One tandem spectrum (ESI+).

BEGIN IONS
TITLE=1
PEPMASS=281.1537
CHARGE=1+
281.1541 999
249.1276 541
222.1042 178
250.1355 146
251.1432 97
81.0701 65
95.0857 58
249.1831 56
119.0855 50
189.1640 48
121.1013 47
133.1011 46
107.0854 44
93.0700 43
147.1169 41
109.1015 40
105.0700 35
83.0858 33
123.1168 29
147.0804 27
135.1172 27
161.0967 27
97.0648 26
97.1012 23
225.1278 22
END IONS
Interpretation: Ion formula C19H21O2+; adduct and structure open. Estimated probability 0.99. Elutes at 10.8 min.
Peak formulas, by exact mass: 281.1541 C19H21O2+ precursor; 251.1432 C18H19O+ loss of CH2O; 250.1355 C18H18O+•; 249.1276 C18H17O+ loss of CH4O; 225.1278 C16H17O+ loss of C3H4O; 222.1042 C16H14O+•; 161.0967 C11H13O+; 147.1169 C11H15+; 147.0804 C10H11O+; 135.1172 C10H15+; 123.1168 C9H15+; 121.1013 C9H13+; 119.0855 C9H11+; 109.1015 C8H13+; 107.0854 C8H11+; 105.0700 C8H9+; 97.1012 C7H13+; 97.0648 C6H9O+; 95.0857 C7H11+; 93.0700 C7H9+; 83.0858 C6H11+; 81.0701 C6H9+

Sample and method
Source given for the study: environmental samples
Mass spectrometer: Q Exactive
Study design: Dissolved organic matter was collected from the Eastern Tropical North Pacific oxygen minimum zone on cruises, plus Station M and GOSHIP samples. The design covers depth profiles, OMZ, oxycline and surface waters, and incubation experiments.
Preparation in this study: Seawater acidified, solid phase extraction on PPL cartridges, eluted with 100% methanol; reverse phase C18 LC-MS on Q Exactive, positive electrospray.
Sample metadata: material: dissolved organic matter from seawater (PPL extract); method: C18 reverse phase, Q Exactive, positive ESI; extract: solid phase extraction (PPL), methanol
Study: Lab ETNP 2017 and 2018
Tags: DOM, marine metabolomes
